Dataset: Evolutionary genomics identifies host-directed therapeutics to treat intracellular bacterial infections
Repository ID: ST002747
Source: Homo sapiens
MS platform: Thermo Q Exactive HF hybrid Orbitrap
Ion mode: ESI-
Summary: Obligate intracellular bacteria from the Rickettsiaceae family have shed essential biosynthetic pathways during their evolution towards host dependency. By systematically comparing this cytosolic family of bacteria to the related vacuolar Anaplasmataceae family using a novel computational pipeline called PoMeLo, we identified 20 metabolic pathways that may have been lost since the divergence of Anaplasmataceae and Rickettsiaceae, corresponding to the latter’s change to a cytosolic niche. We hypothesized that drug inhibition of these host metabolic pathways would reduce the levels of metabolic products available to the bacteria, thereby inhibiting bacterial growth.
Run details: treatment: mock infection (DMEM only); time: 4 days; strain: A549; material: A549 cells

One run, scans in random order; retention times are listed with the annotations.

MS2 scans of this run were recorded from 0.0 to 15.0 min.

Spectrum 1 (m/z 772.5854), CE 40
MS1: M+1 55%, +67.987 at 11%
78.958 8 / 168.043 3 / 255.233 4 [C16H31O2-] / 281.249 100 [C18H33O2-] / 283.264 36 [C18H35O2-] / 301.794 3 / 309.279 4 / 508.340 6 [C25H51NO7P-] / 772.587 15 [C43H83NO8P- precursor].
Identity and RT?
C43H83NO8P-; most likely C43H84NO8P as [M-H]-. No structure assigned. Class: Glycerophospholipids. It comes off at 392 s.
Chance of each structure for C43H84NO8P [M-H]-: PE-NMe2(18:1(11Z)/18:0), CCCCCCC=CCCCCCCCCCC(=O)OCC(COP(=O)(O)OCCN(C)C)OC(=O)CCCCCCCCCCCCCCCCC 0.07; CCCCCCCCC=CCCCCCCCC(=O)OC(COC(=O)CCCCCCCCCCCCCCCCC)COP(=O)([O-])OC[N+](C)(C)C 0.04; something else 0.89

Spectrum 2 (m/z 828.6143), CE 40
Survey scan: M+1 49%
59.013 29 / 78.958 21 / 82.938 3 / 253.216 3 / 265.255 3 / 277.216 5 [C18H29O2-] / 281.249 100 [C18H33O2-] / 301.791 11 / 305.248 18 [C20H33O2-] / 393.140 2 / 451.859 2 / 464.442 2 / 470.567 3 / 490.329 4 / 511.272 3 / 511.727 3 / 665.059 2 / 754.576 56 [C43H81NO7P- loss of C3H6O2].
Which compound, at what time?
C46H87NO9P-; most likely C44H84NO7P as [M+CH3COO]-. No structure assigned. Class: Glycerophospholipids. It comes off at 372 s.

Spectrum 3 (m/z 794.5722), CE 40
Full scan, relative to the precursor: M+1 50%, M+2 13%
58.937 8 / 78.958 36 / 139.836 7 / 140.011 10 [C2H7NO4P-] / 283.263 55 [C18H35O2-] / 301.793 35 / 305.250 100 / 309.280 50 [C20H37O2-] / 331.264 96 [C22H35O2-] / 424.445 8 / 506.329 9 / 794.573 48 [C45H81NO8P- precursor].
What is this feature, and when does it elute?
Lipid: PE 40:4 (C45H82NO8P, [M-H]-). It comes off at 397 s.

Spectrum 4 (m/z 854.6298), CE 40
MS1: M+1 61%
60.895 6 / 78.958 15 / 85.916 5 / 276.743 6 / 305.249 100 [C20H33O2-] / 348.169 6 / 492.347 9 [C25H51NO6P-] / 592.179 6 / 611.874 7 / 780.589 51 [C45H83NO7P- loss of C3H6O2].
What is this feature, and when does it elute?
C48H89NO9P-; most likely C46H86NO7P as [M+CH3COO]-. No structure assigned. Class: Glycerophospholipids. It comes off at 401 s.

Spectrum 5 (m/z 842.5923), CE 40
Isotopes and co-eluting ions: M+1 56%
78.958 100 / 96.968 11 / 152.995 78 [C3H6O5P-] / 253.218 19 [C16H29O2-] / 281.249 16 [C18H33O2-] / 283.265 15 / 301.787 6 / 305.250 5 / 306.252 5 / 337.311 39 [C22H41O2-] / 365.342 60 [C24H45O2-] / 389.207 7 / 419.256 7 [C21H40O6P-] / 473.303 12 [C25H46O6P-] / 491.314 6 [C25H48O7P-] / 501.335 23 [C27H50O6P-] / 755.560 58 [C43H80O8P- loss of C3H5NO2] / 842.591 15 [C46H85NO10P- precursor].
Annotation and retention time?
phosphatidylserine; PS 40:2; C46H86NO10P; [M-H]-. Only the total of carbons and double bonds is known. It comes off at 371 s.

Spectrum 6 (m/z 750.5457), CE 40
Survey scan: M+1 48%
59.013 3 / 78.958 20 / 140.011 3 / 196.037 3 / 259.244 4 / 267.270 3 / 301.799 3 / 303.233 100 [C20H31O2-] / 331.263 3 / 446.300 3 / 464.314 12 [C23H47NO6P-] / 750.549 22 [C43H77NO7P- precursor].
Annotation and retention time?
C43H77NO7P-; most likely C43H78NO7P as [M-H]-. No structure assigned. Class: Glycerophospholipids. It comes off at 387 s.

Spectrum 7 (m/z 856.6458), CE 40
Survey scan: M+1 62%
78.958 71 / 84.903 6 / 168.044 10 [C4H11NO4P-] / 230.911 7 / 281.249 8 [C18H33O2-] / 301.775 17 / 301.815 12 / 305.249 62 [C20H33O2-] / 333.280 100 [C22H37O2-] / 466.334 11 / 782.609 86 [C45H85NO7P- loss of C3H6O2] / 796.640 18.
Annotation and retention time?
C48H91NO9P-; most likely C46H88NO7P as [M+CH3COO]-. No structure assigned. Class: Glycerophospholipids. It comes off at 397 s.

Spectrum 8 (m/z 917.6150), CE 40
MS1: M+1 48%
78.958 53 [O3P-] / 78.962 10 / 96.969 12 / 152.995 15 [C3H6O5P-] / 241.010 18 / 283.264 55 [C18H35O2-] / 301.805 30 / 335.295 37 [C22H39O2-] / 917.614 100 [C49H90O13P- precursor].
Which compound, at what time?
[M-H]- of PI 40:2, C49H91O13P. It comes off at 363 s.

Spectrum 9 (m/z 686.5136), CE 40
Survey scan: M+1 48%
78.958 20 [O3P-] / 253.218 33 [C16H29O2-] / 267.233 100 [C17H31O2-] / 267.262 8 / 281.248 35 [C18H33O2-] / 301.789 27 / 436.281 9 / 524.160 5 / 597.637 5 / 686.517 27 [C38H73NO7P- precursor].
Annotation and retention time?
C38H73NO7P-; most likely C38H74NO7P as [M-H]-. No structure assigned. Class: Glycerophospholipids. It comes off at 362 s.

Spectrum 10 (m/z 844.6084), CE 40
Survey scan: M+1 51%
78.958 100 / 96.968 6 / 152.995 66 [C3H6O5P-] / 253.218 9 [C16H29O2-] / 281.249 30 [C18H33O2-] / 283.264 18 [C18H35O2-] / 301.796 18 / 337.311 7 [C22H41O2-] / 339.327 66 [C22H43O2-] / 367.357 24 [C24H47O2-] / 417.238 8 / 419.256 7 [C21H40O6P-] / 475.317 24 / 493.331 6 [C25H50O7P-] / 503.347 6 / 757.576 59 [C43H82O8P- loss of C3H5NO2] / 770.613 10 / 844.603 11 [C46H87NO10P- precursor].
What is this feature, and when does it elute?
Lipid: PS 18:1_22:0 (C46H88NO10P, [M-H]-). It comes off at 401 s.

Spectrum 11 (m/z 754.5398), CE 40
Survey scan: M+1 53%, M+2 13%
78.958 15 [O3P-] / 89.880 7 / 140.011 10 / 165.971 6 / 269.249 16 [C17H33O2-] / 281.248 63 [C18H33O2-] / 283.265 46 / 291.233 100 [C19H31O2-] / 301.793 67 / 305.249 40 [C20H33O2-] / 315.108 7 / 480.314 9 / 607.059 9 / 754.549 40.
Annotation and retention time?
[M-H]- of PE 37:3, C42H78NO8P (rule-based lipid annotation). It comes off at 373 s.

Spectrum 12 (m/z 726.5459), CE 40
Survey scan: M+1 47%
78.958 13 / 140.011 4 / 196.039 2 / 279.234 4 / 281.249 100 [C18H33O2-] / 307.264 22 [C20H35O2-] / 462.300 5 [C23H45NO6P-] / 726.544 22 [C41H77NO7P- precursor].
Which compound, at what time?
[M-H]- of PE O-36:3, C41H78NO7P. It comes off at 388 s.

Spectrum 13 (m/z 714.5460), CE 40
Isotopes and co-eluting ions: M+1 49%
78.958 16 / 140.011 7 [C2H7NO4P-] / 149.085 3 / 160.110 4 / 220.068 5 / 245.726 3 / 267.233 25 [C17H31O2-] / 281.248 100 [C18H33O2-] / 295.264 21 [C19H35O2-] / 301.773 5 / 301.811 8 / 335.094 4 / 450.298 6 [C22H45NO6P-] / 544.981 4 / 631.937 4 / 714.546 28 [C40H77NO7P- precursor].
Identity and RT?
C40H77NO7P-; most likely C40H78NO7P as [M-H]-. No structure assigned. Class: Glycerophospholipids. It comes off at 403 s.

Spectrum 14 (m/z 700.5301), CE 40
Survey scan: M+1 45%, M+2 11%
78.958 12 / 140.011 3 / 196.038 2 / 253.217 4 / 255.233 2 / 281.249 100 [C18H33O2-] / 418.274 3 / 436.283 5 [C21H43NO6P-] / 700.530 21 [C39H75NO7P- precursor].
What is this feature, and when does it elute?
Ion formula C39H75NO7P-; adduct and structure open. Class: Glycerophospholipids. It comes off at 382 s.

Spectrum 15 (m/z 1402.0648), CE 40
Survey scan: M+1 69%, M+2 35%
140.012 2 / 196.037 2 / 239.239 3 / 253.216 5 [C16H29O2-] / 255.234 3 / 281.249 100 [C18H33O2-] / 301.769 2 / 301.811 3 / 436.283 5 [C21H43NO6P-] / 700.530 85.
Annotation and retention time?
Ion formula C78H151N2O14P2-; adduct and structure open. Class: Glycerophospholipids. This ion alone may not settle the call. It comes off at 382 s.

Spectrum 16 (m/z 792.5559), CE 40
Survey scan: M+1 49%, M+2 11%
59.013 5 / 78.958 22 / 140.011 10 [C2H7NO4P-] / 196.036 5 / 255.233 7 [C16H31O2-] / 259.243 5 [C19H31-] / 283.265 8 [C18H35O2-] / 301.771 15 / 301.815 15 / 303.233 100 [C20H31O2-] / 305.249 7 [C20H33O2-] / 307.263 6 [C20H35O2-] / 309.280 53 [C20H37O2-] / 329.250 5 / 506.325 7 [C25H49NO7P-] / 697.344 4 / 732.560 6 / 792.559 22 [C45H79NO8P- precursor].
Which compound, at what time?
Lipid: PE 20:1_20:4 (C45H80NO8P, [M-H]-). Chain lengths come from the fragments; sn-positions and double-bond positions are open. It comes off at 370 s.

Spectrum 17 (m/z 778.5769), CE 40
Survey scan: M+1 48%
59.013 4 [C2H3O2-] / 78.958 30 / 94.035 2 / 140.011 7 [C2H7NO4P-] / 163.016 3 / 196.038 4 / 267.270 4 / 301.787 3 / 305.250 18 / 331.264 100 [C22H35O2-] / 331.310 3 / 333.282 6 / 350.016 2 / 359.296 24 [C24H39O2-] / 464.312 10 / 778.577 41 [C45H81NO7P- precursor].
Annotation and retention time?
C45H81NO7P-; most likely C45H82NO7P as [M-H]-. No structure assigned. Class: Glycerophospholipids. It comes off at 415 s.

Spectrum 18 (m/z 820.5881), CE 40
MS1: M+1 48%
59.012 4 / 67.997 4 / 68.914 4 / 78.958 26 [O3P-] / 196.036 5 / 215.183 4 / 243.732 4 / 244.024 4 / 259.242 4 / 301.772 5 / 301.806 5 / 303.233 100 [C20H31O2-] / 337.311 61 [C22H41O2-] / 534.356 10 [C27H53NO7P-] / 820.595 22 [C47H83NO8P- precursor].
Which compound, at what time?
C47H83NO8P-; most likely C47H84NO8P as [M-H]-. No structure assigned. It comes off at 409 s.

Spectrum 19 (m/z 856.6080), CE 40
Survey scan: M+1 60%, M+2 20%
78.958 33 / 168.043 9 [C4H11NO4P-] / 223.840 7 / 283.265 47 / 301.789 8 / 305.248 100 [C20H33O2-] / 307.264 98 [C20H35O2-] / 311.881 6 / 492.337 7 / 508.336 9 / 782.604 47 / 796.585 50 [C45H83NO8P- loss of C2H4O2].
Annotation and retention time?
Fragments are those of a phosphatidylcholine. Mass fits PC 18:0_20:3, C46H86NO8P, as [M+HCOO]-. It comes off at 386 s.

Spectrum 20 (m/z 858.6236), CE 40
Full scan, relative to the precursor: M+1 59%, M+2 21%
78.958 28 / 168.042 8 [C4H11NO4P-] / 224.068 4 / 253.217 8 [C16H29O2-] / 255.233 13 [C16H31O2-] / 281.248 66 [C18H33O2-] / 283.265 40 [C18H35O2-] / 301.804 8 / 307.264 100 [C20H35O2-] / 309.280 32 [C20H37O2-] / 333.279 4 [C22H37O2-] / 335.295 18 [C22H39O2-] / 337.312 4 / 611.492 4 / 649.629 3 / 753.520 4 / 784.610 6 / 798.602 78 [C45H85NO8P- loss of C2H4O2].
Identity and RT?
PC 38:2, C46H88NO8P, [M+HCOO]-; phosphatidylcholine by its class-specific fragments. It comes off at 400 s.
